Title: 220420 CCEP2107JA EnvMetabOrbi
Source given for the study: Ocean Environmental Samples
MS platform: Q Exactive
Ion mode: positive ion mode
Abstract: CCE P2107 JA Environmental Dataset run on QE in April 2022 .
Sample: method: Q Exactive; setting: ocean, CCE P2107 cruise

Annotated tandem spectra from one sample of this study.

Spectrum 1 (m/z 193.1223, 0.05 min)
133.1013,"100.00" / 193.1225,"22.89" <C12H17O2+ (precursor)> / 147.1169,"20.29" <C11H15+ (CH2O2 lost)> / 105.0700,"13.53" <C8H9+ (C4H8O2 lost)> / 91.0543,"12.68" <C7H7+ (C5H10O2 lost)> / 175.1120,"8.95" <C12H15O+ (H2O lost)> / 131.0856,"6.90" <C10H11+ (C2H6O2 lost)> / 119.0857,"6.73" <C9H11+ (C3H6O2 lost)> / 151.1118,"3.87" / 93.0699,"3.14" / 107.0856,"2.74" / 81.0700,"2.36" / 151.0757,"2.30" / 137.0601,"2.21"
Assignment: Ion formula C12H17O2+; adduct and structure open. Possibly formed in the source. Estimated probability 1.00.

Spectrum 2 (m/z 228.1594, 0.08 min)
133.1013,"100.00" / 151.1119,"81.35" <C10H15O+ (C2H7NO2 lost)> / 193.1225,"36.87" <C12H17O2+ (H2O + NH3 lost)> / 211.1331,"32.71" <C12H19O3+ (NH3 lost)> / 155.0704,"25.12" <C8H11O3+ (C4H11N lost)> / 147.1169,"23.75" <C11H15+ (CH7NO3 lost)> / 175.1119,"12.24" <C12H15O+ (2 H2O + NH3 lost)> / 105.0700,"9.70" <C8H9+ (C4H13NO3 lost)> / 93.0700,"9.48" <C7H9+ (C5H13NO3 lost)> / 137.0599,"8.25" / 109.0649,"7.95" <C7H9O+ (C5H13NO2 lost)> / 91.0543,"7.89" <C7H7+ (C5H15NO3 lost)> / 131.0856,"6.86" <C10H11+ (C2H11NO3 lost)> / 107.0856,"5.41" <C8H11+ (C4H11NO3 lost)>
Assignment: Ion formula C12H22NO3+; adduct and structure open. Estimated probability 1.00.

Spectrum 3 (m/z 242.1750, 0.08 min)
151.1119,"100.00" <C10H15O+ (C3H9NO2 lost)> / 133.1013,"79.25" / 147.1169,"75.93" <C11H15+ (C2H9NO3 lost)> / 225.1486,"31.81" <C13H21O3+ (NH3 lost)> / 207.1383,"28.37" <C13H19O2+ (H2O + NH3 lost)> / 175.1119,"17.83" <C12H15O+ (CH9NO2 lost)> / 105.0700,"16.13" <C8H9+ (C5H15NO3 lost)> / 193.1223,"14.36" <C12H17O2+ (CH7NO lost)> / 91.0543,"13.22" <C7H7+ (C6H17NO3 lost)> / 169.0862,"12.77" <C9H13O3+ (C4H11N lost)> / 93.0700,"12.56" <C7H9+ (C6H15NO3 lost)> / 109.0649,"10.44" <C7H9O+ (C6H15NO2 lost)> / 131.0856,"8.25" <C10H11+ (C3H13NO3 lost)> / 165.1273,"8.00" <C11H17O+ (C2H7NO2 lost)>
Assignment: Ion formula C13H24NO3+; adduct and structure open. Estimated probability 1.00.

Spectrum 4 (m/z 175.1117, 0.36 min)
175.1119,"100.00" <C12H15O+ (precursor)> / 133.1014,"90.78" / 105.0701,"58.80" <C8H9+ (C4H6O lost)> / 131.0856,"56.83" <C10H11+ (C2H4O lost)> / 91.0542,"56.58" <C7H7+ (C5H8O lost)> / 133.0650,"55.94" <C9H9O+ (C3H6 lost)> / 147.1168,"52.99" <C11H15+ (CO lost)> / 119.0856,"45.10" <C9H11+ (C3H4O lost)> / 147.0809,"38.94" <C10H11O+ (C2H4 lost)> / 129.0699,"27.45" <C10H9+ (C2H6O lost)> / 157.1015,"23.95" <C12H13+ (H2O lost)> / 147.0444,"22.38" / 93.0701,"17.13" <C7H9+ (C5H6O lost)> / 87.0442,"13.95"
Assignment: Ion formula C12H15O+; adduct and structure open. Estimated probability 1.00.

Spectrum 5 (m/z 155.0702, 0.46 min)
109.0649,"100.00" <C7H9O+ (CH2O2 lost)> / 81.0701,"68.55" <C6H9+ (C2H2O3 lost)> / 95.0492,"49.68" <C6H7O+ (C2H4O2 lost)> / 137.0598,"39.77" <C8H9O2+ (H2O lost)> / 155.0702,"36.87" <C8H11O3+ (precursor)> / 109.1012,"33.94" / 113.9638,"28.00" / 95.0856,"27.05" / 85.9456,"25.24" / 83.9299,"21.62" / 113.0599,"21.18" <C6H9O2+ (C2H2O lost)> / 91.0544,"19.96" <C7H7+ (CH2O2 + H2O lost)> / 131.9510,"16.98" / 85.0649,"15.44" <C5H9O+ (C3H2O2 lost)>
Assignment: Ion formula C8H11O3+; adduct and structure open. Possibly formed in the source. Estimated probability 0.99.

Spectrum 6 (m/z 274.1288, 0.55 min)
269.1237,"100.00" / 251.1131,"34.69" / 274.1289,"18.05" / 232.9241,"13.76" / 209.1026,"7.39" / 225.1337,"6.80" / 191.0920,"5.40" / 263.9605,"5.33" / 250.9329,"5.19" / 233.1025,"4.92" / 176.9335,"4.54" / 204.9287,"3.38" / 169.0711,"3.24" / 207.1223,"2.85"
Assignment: Unassigned.

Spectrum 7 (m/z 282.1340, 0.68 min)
282.1344,"100.00" <C14H20NO5+ (precursor)> / 236.1285,"24.02" <C13H18NO3+ (CH2O2 lost)> / 264.1234,"16.52" <C14H18NO4+ (H2O lost)> / 222.1488,"16.20" / 264.1602,"15.95" / 178.0862,"12.23" <C10H12NO2+ (C4H8O3 lost)> / 265.1189,"10.35" / 194.1179,"9.68" <C11H16NO2+ (C3H4O3 lost)> / 97.0285,"9.57" <C5H5O2+ (C9H15NO3 lost)> / 264.0865,"9.13" / 224.0917,"8.94" <C11H14NO4+ (C3H6O lost)> / 111.0441,"8.79" <C6H7O2+ (C8H13NO3 lost)> / 127.0391,"8.27" <C6H7O3+ (C8H13NO2 lost)> / 246.1324,"8.24"
Assignment: Likely formula C14H19NO5 ([M+H]+, ion C14H20NO5+). Estimated probability 0.90.
Structure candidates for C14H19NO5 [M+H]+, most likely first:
  CC(=O)CC(C)NC(Cc1ccc(O)c(O)c1)C(=O)O (6%)
  CC(=O)C=CC=C(C)C1CNC(C(=O)O)C1CC(=O)O (in silico) (5%)
  none of these (89%)

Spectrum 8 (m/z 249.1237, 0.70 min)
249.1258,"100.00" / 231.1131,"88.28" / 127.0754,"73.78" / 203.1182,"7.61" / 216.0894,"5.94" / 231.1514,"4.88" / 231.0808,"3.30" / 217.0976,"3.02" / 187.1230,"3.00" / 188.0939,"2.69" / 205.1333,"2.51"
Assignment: No annotation.

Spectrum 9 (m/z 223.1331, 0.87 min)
149.0963,"100.00" <C10H13O+ (C3H6O2 lost)> / 131.0857,"53.61" <C10H11+ (C3H8O3 lost)> / 145.1014,"52.20" / 149.0235,"49.95" / 163.1119,"41.53" <C11H15O+ (C2H4O2 lost)> / 223.1336,"33.62" <C13H19O3+ (precursor)> / 107.0857,"24.06" <C8H11+ (C5H8O3 lost)> / 121.1013,"21.41" <C9H13+ (C4H6O3 lost)> / 191.1066,"17.88" <C12H15O2+ (CH4O lost)> / 205.1217,"17.80" <C13H17O2+ (H2O lost)> / 93.0699,"15.16" <C7H9+ (C6H10O3 lost)> / 163.0753,"13.06" <C10H11O2+ (C3H8O lost)> / 135.0806,"12.93" <C9H11O+ (C4H8O2 lost)> / 177.0557,"12.43"
Assignment: Ion formula C13H19O3+; adduct and structure open. Estimated probability 1.00.

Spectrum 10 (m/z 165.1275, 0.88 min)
165.1275,"100.00" <C11H17O+ (precursor)> / 123.0805,"68.85" <C8H11O+ (C3H6 lost)> / 107.0856,"61.72" <C8H11+ (C3H6O lost)> / 147.1169,"51.32" <C11H15+ (H2O lost)> / 81.0701,"49.73" <C6H9+ (C5H8O lost)> / 109.0649,"33.69" <C7H9O+ (C4H8 lost)> / 127.0755,"28.96" / 119.0857,"19.82" <C9H11+ (C2H6O lost)> / 79.0545,"15.62" <C6H7+ (C5H10O lost)> / 105.0699,"14.25" <C8H9+ (C3H8O lost)> / 95.0857,"12.25" <C7H11+ (C4H6O lost)> / 91.0543,"9.74" <C7H7+ (C4H10O lost)> / 93.0699,"9.44" <C7H9+ (C4H8O lost)> / 123.1167,"7.81" <C9H15+ (C2H2O lost)>
Assignment: Ion formula C11H17O+; adduct and structure open. Estimated probability 1.00.
Structure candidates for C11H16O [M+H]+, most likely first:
  Jasmone, CCC=CCC1=C(C)CCC1=O (16%)
  none of these (84%)

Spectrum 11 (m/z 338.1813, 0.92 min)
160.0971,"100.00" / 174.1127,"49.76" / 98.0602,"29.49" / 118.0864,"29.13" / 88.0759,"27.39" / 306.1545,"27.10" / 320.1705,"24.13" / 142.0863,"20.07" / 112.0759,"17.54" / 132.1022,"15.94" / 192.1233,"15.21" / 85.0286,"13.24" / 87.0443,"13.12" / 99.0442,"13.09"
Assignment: Unassigned.

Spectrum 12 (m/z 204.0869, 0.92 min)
126.0550,"100.00" <C6H8NO2+ (C2H6O3 lost)> / 84.0446,"63.57" <C4H6NO+ (C4H8O4 lost)> / 138.0550,"20.15" <C7H8NO2+ (CH6O3 lost)> / 144.0656,"9.35" <C6H10NO3+ (C2H4O2 lost)> / 204.0862,"7.64" <C8H14NO5+ (precursor)> / 98.0601,"4.63" <C5H8NO+ (C3H6O4 lost)> / 168.0656,"4.26" <C8H10NO3+ (2 H2O lost)> / 186.0766,"3.38" / 162.0762,"2.88" / 96.0445,"2.04"
Assignment: Ion formula C8H14NO5+; adduct and structure open. Class: Organooxygen compounds. Estimated probability 1.00.

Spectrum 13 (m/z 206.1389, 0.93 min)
98.0601,"100.00" <C5H8NO+ (C4H12O3 lost)> / 174.1127,"74.22" <C8H16NO3+ (CH4O lost)> / 142.0864,"50.34" <C7H12NO2+ (C2H8O2 lost)> / 116.0707,"36.33" <C5H10NO2+ (C4H10O2 lost)> / 112.0758,"32.03" <C6H10NO+ (C3H10O3 lost)> / 206.1379,"28.61" <C9H20NO4+ (precursor)> / 88.0758,"28.56" <C4H10NO+ (C5H10O3 lost)> / 126.0550,"21.57" <C6H8NO2+ (C3H12O2 lost)> / 84.0810,"19.54" <C5H10N+ (C4H10O4 lost)> / 84.0446,"17.99" <C4H6NO+ (C5H14O3 lost)> / 102.0551,"13.22" <C4H8NO2+ (C5H12O2 lost)> / 114.0915,"10.02" <C6H12NO+ (C3H8O3 lost)> / 100.0757,"9.66" <C5H10NO+ (C4H10O3 lost)> / 128.0705,"9.61" <C6H10NO2+ (C3H10O2 lost)>
Assignment: Ion formula C9H20NO4+; adduct and structure open. Estimated probability 0.94.

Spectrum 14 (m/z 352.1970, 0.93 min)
174.1126,"100.00" <C8H16NO3+ (C7H14O5 lost)> / 100.0758,"27.29" <C5H10NO+> / 104.1070,"15.17" <C5H14NO+> / 88.0758,"11.54" <C4H10NO+> / 112.0758,"10.94" <C6H10NO+> / 335.1211,"10.41" / 111.0440,"9.81" <C6H7O2+> / 83.0494,"9.55" <C5H7O+> / 128.0706,"9.12" <C6H10NO2+> / 188.0921,"8.89" <C8H14NO4+ (C7H16O4 lost)> / 170.0812,"8.48" <C8H12NO3+ (C7H18O5 lost)> / 188.1284,"8.23" <C9H18NO3+ (C6H12O5 lost)> / 85.0286,"8.14" <C4H5O2+> / 132.1020,"7.70" <C6H14NO2+>
Assignment: Ion formula C15H30NO8+; adduct and structure open. Estimated probability 1.00.

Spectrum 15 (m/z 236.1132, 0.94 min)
126.0551,"100.00" <C6H8NO2+ (C3H10O4 lost)> / 84.0446,"32.41" <C4H6NO+ (C5H12O5 lost)> / 204.0868,"25.59" <C8H14NO5+ (CH4O lost)> / 158.0814,"20.90" <C7H12NO3+ (C2H6O3 lost)> / 98.0602,"19.47" <C5H8NO+ (C4H10O5 lost)> / 144.0657,"15.96" <C6H10NO3+ (C3H8O3 lost)> / 138.0551,"15.88" <C7H8NO2+ (C2H10O4 lost)> / 218.1023,"15.19" <C9H16NO5+ (H2O lost)> / 118.0499,"15.06" <C4H8NO3+ (C5H10O3 lost)> / 168.0657,"13.39" <C8H10NO3+ (CH8O3 lost)> / 194.1024,"13.29" <C7H16NO5+ (C2H2O lost)> / 186.0762,"13.19" <C8H12NO4+ (CH6O2 lost)> / 140.0707,"12.57" <C7H10NO2+ (C2H8O4 lost)> / 141.0548,"12.55" <C7H9O3+ (C2H9NO3 lost)>
Assignment: Likely formula C9H17NO6 ([M+H]+, ion C9H18NO6+). Estimated probability 0.94.

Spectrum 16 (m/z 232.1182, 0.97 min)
95.0493,"100.00" <C6H7O+ (C4H11NO4 lost)> / 214.1074,"99.67" <C10H16NO4+ (H2O lost)> / 155.0704,"80.75" <C8H11O3+ (C2H7NO2 lost)> / 232.1156,"76.88" <C10H18NO5+ (precursor)> / 140.0707,"49.92" <C7H10NO2+ (C3H8O3 lost)> / 126.0550,"45.96" <C6H8NO2+ (C4H10O3 lost)> / 84.0446,"38.21" <C4H6NO+ (C6H12O4 lost)> / 138.0551,"37.92" <C7H8NO2+ (C3H10O3 lost)> / 137.0598,"36.67" <C8H9O2+ (C2H9NO3 lost)> / 128.0707,"36.11" <C6H10NO2+ (C4H8O3 lost)> / 154.0864,"34.60" <C8H12NO2+ (C2H6O3 lost)> / 111.0441,"33.94" <C6H7O2+ (C4H11NO3 lost)> / 98.0601,"33.49" <C5H8NO+ (C5H10O4 lost)> / 172.0973,"33.24" <C8H14NO3+ (C2H4O2 lost)>
Assignment: Ion formula C10H18NO5+; adduct and structure open. Estimated probability 1.00.

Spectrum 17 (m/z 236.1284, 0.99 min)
236.1283,"100.00" <C13H18NO3+ (precursor)> / 126.0551,"6.95" <C6H8NO2+ (C7H10O lost)> / 218.1185,"5.35" <C13H16NO2+ (H2O lost)> / 176.1069,"4.48" <C11H14NO+ (C2H4O2 lost)> / 201.0760,"3.59" / 168.0657,"2.75" <C8H10NO3+ (C5H8 lost)> / 84.0446,"2.74" <C4H6NO+ (C9H12O2 lost)> / 111.0441,"2.20" <C6H7O2+ (C7H11NO lost)> / 204.0865,"2.11" / 218.0814,"2.11" / 192.1017,"2.09" <C11H14NO2+ (C2H4O lost)> / 190.1224,"1.96" <C12H16NO+ (CH2O2 lost)> / 186.0769,"1.88" / 95.0492,"1.72" <C6H7O+ (C7H11NO2 lost)>
Assignment: Ion formula C13H18NO3+; adduct and structure open. Estimated probability 0.99.

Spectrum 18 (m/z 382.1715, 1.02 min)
138.0551,"100.00" <C7H8NO2+> / 126.0551,"58.69" <C6H8NO2+> / 204.0868,"50.44" <C8H14NO5+ (C7H14O5 lost)> / 186.0764,"44.56" <C8H12NO4+ (C7H16O6 lost)> / 144.0657,"40.60" <C6H10NO3+> / 168.0658,"28.49" <C8H10NO3+> / 200.0919,"24.93" <C9H14NO4+ (C6H14O6 lost)> / 365.1360,"18.71" / 218.1025,"17.76" <C9H16NO5+ (C6H12O5 lost)> / 98.0602,"17.59" <C5H8NO+> / 140.0708,"17.43" <C7H10NO2+> / 182.0816,"16.85" <C9H12NO3+> / 84.0446,"15.65" <C4H6NO+> / 111.0443,"13.92" <C6H7O2+>
Assignment: Likely formula C15H27NO10 ([M+H]+, ion C15H28NO10+). Estimated probability 0.95.

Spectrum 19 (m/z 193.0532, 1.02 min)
147.0476,"100.00" <C6H11O2S+ (CH2O2 lost)> / 84.0572,"57.47" / 133.1013,"19.98" / 161.0269,"18.86" <C6H9O3S+ (CH4O lost)> / 97.0286,"17.57" <C5H5O2+ (C2H8O2S lost)> / 143.0163,"8.10" <C6H7O2S+ (CH6O2 lost)> / 193.0511,"7.95" <C7H13O4S+ (precursor)> / 87.0265,"5.80" <C4H7S+ (C3H6O4 lost)> / 105.0698,"3.99" / 147.1167,"3.94" / 91.0543,"3.73" / 99.0442,"3.69" / 81.0336,"2.99" / 85.0285,"2.77"
Assignment: Likely formula C7H12O4S ([M+H]+, ion C7H13O4S+). Estimated probability 0.92.

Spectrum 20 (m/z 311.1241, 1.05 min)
311.1249,"100.00" <C14H19N2O6+ (precursor)> / 293.1138,"51.37" <C14H17N2O5+ (H2O lost)> / 275.1028,"14.87" <C14H15N2O4+ (2 H2O lost)> / 294.0989,"12.31" / 247.1086,"9.97" <C13H15N2O3+ (CH2O2 + H2O lost)> / 265.1185,"9.27" <C13H17N2O4+ (CH2O2 lost)> / 293.1510,"8.75" / 276.0861,"8.51" <C14H14NO5+ (H2O + NH3 lost)> / 231.1133,"6.76" <C13H15N2O2+ (CH4O4 lost)> / 249.1245,"5.42" <C13H17N2O3+ (CH2O3 lost)> / 204.1022,"5.28" <C12H14NO2+ (C2H5NO4 lost)> / 251.1016,"5.09" / 124.0758,"4.88" <C7H10NO+ (C7H9NO5 lost)> / 266.1002,"4.84"
Assignment: Likely formula C14H18N2O6 ([M+H]+, ion C14H19N2O6+). Estimated probability 0.88.

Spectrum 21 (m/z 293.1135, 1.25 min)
293.1144,"100.00" <C14H17N2O5+ (precursor)> / 249.1237,"23.15" <C13H17N2O3+ (CO2 lost)> / 275.1029,"19.89" <C14H15N2O4+ (H2O lost)> / 275.1390,"13.16" / 231.1133,"10.99" <C13H15N2O2+ (CH2O3 lost)> / 247.1096,"7.04" / 247.1458,"6.62" / 85.0286,"4.51" <C4H5O2+> / 111.0442,"3.62" <C6H7O2+ (C8H10N2O3 lost)> / 127.0390,"3.30" <C6H7O3+ (C8H10N2O2 lost)> / 95.0492,"3.24" <C6H7O+ (C8H10N2O4 lost)> / 257.0934,"3.20" / 99.0441,"3.13" <C5H7O2+ (C9H10N2O3 lost)> / 203.1183,"3.05" <C12H15N2O+ (C2H2O4 lost)>
Assignment: Ion formula C14H17N2O5+; adduct and structure open. Estimated probability 1.00.

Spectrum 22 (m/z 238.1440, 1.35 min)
238.1427,"100.00" <C13H20NO3+ (precursor)> / 178.0863,"20.24" <C10H12NO2+ (C3H8O lost)> / 160.1122,"16.77" <C11H14N+ (C2H6O3 lost)> / 220.0974,"16.27" / 220.1332,"16.03" <C13H18NO2+ (H2O lost)> / 171.0653,"10.47" / 99.0442,"5.66" <C5H7O2+ (C8H13NO lost)> / 160.0758,"4.98" <C10H10NO+ (C3H10O2 lost)> / 192.1381,"4.76" <C12H18NO+ (CH2O2 lost)> / 192.1014,"4.27" <C11H14NO2+ (C2H6O lost)> / 141.0549,"4.23" <C7H9O3+ (C6H11N lost)> / 153.0548,"3.95" <C8H9O3+ (C5H11N lost)> / 143.0704,"3.63" <C7H11O3+ (C6H9N lost)> / 185.0814,"3.39"
Assignment: Likely formula C13H19NO3 ([M+H]+, ion C13H20NO3+). Estimated probability 0.97.

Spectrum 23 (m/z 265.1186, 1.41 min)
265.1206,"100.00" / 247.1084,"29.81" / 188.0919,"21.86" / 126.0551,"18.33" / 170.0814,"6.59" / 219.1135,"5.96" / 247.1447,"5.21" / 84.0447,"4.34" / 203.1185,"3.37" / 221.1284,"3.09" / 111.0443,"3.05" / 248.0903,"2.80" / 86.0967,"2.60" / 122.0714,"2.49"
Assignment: No confident match or formula.

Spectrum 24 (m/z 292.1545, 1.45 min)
292.1555,"100.00" <C16H22NO4+ (precursor)> / 111.0443,"2.27" <C6H7O2+ (C10H15NO2 lost)> / 274.1113,"2.16" / 274.1471,"2.08" / 153.0549,"2.01" <C8H9O3+ (C8H13NO lost)> / 193.0854,"2.00" <C11H13O3+ (C5H9NO lost)> / 275.1025,"1.98" / 246.1116,"1.95" / 98.0601,"1.88" <C5H8NO+ (C11H14O3 lost)> / 239.0922,"1.87" / 257.1017,"1.63" / 139.0755,"1.61" <C8H11O2+ (C8H11NO2 lost)> / 137.0596,"1.60" <C8H9O2+ (C8H13NO2 lost)> / 211.0601,"1.54"
Assignment: Ion formula C16H22NO4+; adduct and structure open. Estimated probability 0.97.

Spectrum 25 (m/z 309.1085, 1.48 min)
309.1088,"100.00" <C14H17N2O6+ (precursor)> / 291.0978,"42.73" <C14H15N2O5+ (H2O lost)> / 291.1342,"23.74" / 273.0872,"21.82" <C14H13N2O4+ (2 H2O lost)> / 140.0707,"8.09" <C7H10NO2+ (C7H7NO4 lost)> / 263.1039,"6.82" <C13H15N2O4+ (CH2O2 lost)> / 277.0824,"6.64" <C13H13N2O5+ (CH4O lost)> / 292.0823,"5.58" <C14H14NO6+ (NH3 lost)> / 232.1180,"5.52" / 263.1411,"5.49" / 255.0774,"5.34" <C14H11N2O3+ (3 H2O lost)> / 245.0939,"5.10" / 273.1227,"5.01" / 247.1076,"4.71" <C13H15N2O3+ (CH2O3 lost)>
Assignment: Ion formula C14H17N2O6+; adduct and structure open. Estimated probability 1.00.

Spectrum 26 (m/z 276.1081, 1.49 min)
138.0551,"100.00" <C7H8NO2+ (C4H10O5 lost)> / 144.0657,"18.69" <C6H10NO3+ (C5H8O4 lost)> / 126.0551,"15.32" <C6H8NO2+ (C5H10O5 lost)> / 168.0656,"14.54" <C8H10NO3+ (C3H8O4 lost)> / 186.0764,"9.82" <C8H12NO4+ (C3H6O3 lost)> / 98.0602,"7.56" <C5H8NO+ (C6H10O6 lost)> / 96.0445,"5.02" <C5H6NO+ (C6H12O6 lost)> / 109.0287,"4.10" <C6H5O2+ (C5H13NO5 lost)> / 84.0446,"4.03" <C4H6NO+ (C7H12O6 lost)> / 241.1078,"3.98" / 127.0393,"3.88" / 99.0443,"3.44" / 230.1187,"3.30" / 223.0971,"3.09"
Assignment: Ion formula C11H18NO7+; adduct and structure open. Estimated probability 1.00.

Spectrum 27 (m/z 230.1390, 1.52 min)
162.0763,"100.00" <C6H12NO4+ (C5H8 lost)> / 102.0551,"63.87" <C4H8NO2+ (C7H12O2 lost)> / 116.0707,"13.67" <C5H10NO2+ (C6H10O2 lost)> / 230.1374,"7.67" <C11H20NO4+ (precursor)> / 170.1182,"3.73"
Assignment: Likely formula C11H19NO4 ([M+H]+, ion C11H20NO4+). Estimated probability 0.91.

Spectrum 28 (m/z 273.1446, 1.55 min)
231.1342,"100.00" <C10H19N2O4+ (C2H2O lost)> / 214.1077,"32.01" <C10H16NO4+ (C2H5NO lost)> / 213.1235,"24.49" <C10H17N2O3+ (C2H4O2 lost)> / 88.0759,"16.16" <C4H10NO+ (C8H11NO4 lost)> / 110.0601,"10.84" <C6H8NO+ (C6H13NO4 lost)> / 182.0815,"9.97" <C9H12NO3+ (C3H9NO2 lost)> / 140.0707,"9.48" <C7H10NO2+ (C5H11NO3 lost)> / 181.0981,"7.11" <C9H13N2O2+ (C3H8O3 lost)> / 142.0867,"5.32" <C7H12NO2+ (C5H9NO3 lost)> / 186.1121,"5.09" <C9H16NO3+ (C3H5NO2 lost)> / 86.0600,"4.49" <C4H8NO+ (C8H13NO4 lost)> / 256.1666,"4.45" / 164.0707,"4.39" <C9H10NO2+ (C3H11NO3 lost)> / 241.1185,"4.22" <C11H17N2O4+ (CH4O lost)>
Assignment: Ion formula C12H21N2O5+; adduct and structure open. Estimated probability 0.99.

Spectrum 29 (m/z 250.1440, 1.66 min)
250.1441,"100.00" <C14H20NO3+ (precursor)> / 126.0550,"7.12" <C6H8NO2+ (C8H12O lost)> / 188.1263,"6.94" / 232.0963,"6.67" / 232.1344,"4.70" <C14H18NO2+ (H2O lost)> / 232.1159,"3.04" / 176.1061,"3.03" / 204.1017,"2.87" <C12H14NO2+ (C2H6O lost)> / 84.0446,"2.83" <C4H6NO+ (C10H14O2 lost)> / 218.1024,"2.74" / 140.0706,"2.40" <C7H10NO2+ (C7H10O lost)> / 168.0656,"2.32" <C8H10NO3+ (C6H10 lost)> / 190.1221,"2.15" <C12H16NO+ (C2H4O2 lost)> / 206.1186,"2.02" <C12H16NO2+ (C2H4O lost)>
Assignment: Ion formula C14H20NO3+; adduct and structure open. Estimated probability 1.00.

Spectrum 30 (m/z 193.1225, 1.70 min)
133.1013,"100.00" / 150.0776,"34.35" / 147.1169,"24.64" <C11H15+ (CH2O2 lost)> / 105.0700,"19.60" <C8H9+ (C4H8O2 lost)> / 175.0871,"18.04" / 91.0543,"15.67" <C7H7+ (C5H10O2 lost)> / 119.0856,"11.86" <C9H11+ (C3H6O2 lost)> / 175.1099,"9.78" / 147.0803,"8.16" <C10H11O+ (C2H6O lost)> / 131.0857,"7.86" <C10H11+ (C2H6O2 lost)> / 133.0649,"7.75" <C9H9O+ (C3H8O lost)> / 151.0855,"7.19" / 151.0771,"7.08" / 87.0443,"6.97" <C4H7O2+ (C8H10 lost)>
Assignment: Ion formula C12H17O2+; adduct and structure open. Estimated probability 1.00.
Structure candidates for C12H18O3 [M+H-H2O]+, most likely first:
  Jasmonic acid, CCC=CCC1C(=O)CCC1CC(=O)O (24%)
  none of these (76%)

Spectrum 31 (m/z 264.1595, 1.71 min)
264.1597,"100.00" <C15H22NO3+ (precursor)> / 196.0970,"9.19" <C10H14NO3+ (C5H8 lost)> / 246.1120,"8.29" / 127.0391,"4.70" <C6H7O3+ (C9H15N lost)> / 218.1172,"3.23" <C13H16NO2+ (C2H6O lost)> / 220.1331,"2.36" <C13H18NO2+ (C2H4O lost)> / 181.1463,"1.92" / 138.0551,"1.83" <C7H8NO2+ (C8H14O lost)> / 202.1224,"1.48" <C13H16NO+ (C2H6O2 lost)> / 211.1326,"1.47" <C12H19O3+ (C3H3N lost)> / 246.1530,"1.38" / 200.1070,"1.34" <C13H14NO+ (C2H8O2 lost)> / 204.1029,"1.23" <C12H14NO2+ (C3H8O lost)> / 126.0553,"1.21" <C6H8NO2+ (C9H14O lost)>
Assignment: Ion formula C15H22NO3+; adduct and structure open. Estimated probability 1.00.

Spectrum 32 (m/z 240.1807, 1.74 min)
195.1232,"100.00" <C8H19O5+ (C2H7N lost)> / 89.0599,"54.43" <C4H9O2+ (C6H17NO3 lost)> / 133.0861,"35.12" / 222.0762,"16.48" / 99.0442,"13.29" <C5H7O2+ (C5H19NO3 lost)> / 159.0659,"12.85" / 222.1482,"12.67" / 173.0812,"12.54" / 111.0442,"10.02" <C6H7O2+ (C4H19NO3 lost)> / 180.1383,"9.34" / 194.0810,"8.33" / 113.0598,"7.36" <C6H9O2+ (C4H17NO3 lost)> / 127.0755,"7.27" <C7H11O2+ (C3H15NO3 lost)> / 141.0547,"7.21"
Assignment: Likely formula C10H22O5 ([M+NH4]+, ion C10H26NO5+). Estimated probability 0.91.

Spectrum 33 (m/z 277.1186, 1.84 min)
277.1192,"100.00" <C14H17N2O4+ (precursor)> / 259.1080,"13.70" <C14H15N2O3+ (H2O lost)> / 231.1135,"13.39" <C13H15N2O2+ (CH2O2 lost)> / 213.1026,"6.25" <C13H13N2O+ (CH2O2 + H2O lost)> / 151.0617,"4.74" / 233.1291,"3.81" <C13H17N2O2+ (CO2 lost)> / 260.0911,"2.85" <C14H14NO4+ (NH3 lost)> / 259.1465,"2.70" / 215.1182,"2.59" <C13H15N2O+ (CH2O3 lost)> / 260.1288,"2.19" / 214.0867,"1.64" <C13H12NO2+ (CH5NO2 lost)> / 232.0974,"1.47" <C13H14NO3+ (CH3NO lost)> / 232.1182,"1.47" / 125.0598,"1.41" <C7H9O2+ (C7H8N2O2 lost)>
Assignment: Ion formula C14H17N2O4+; adduct and structure open. Estimated probability 1.00.
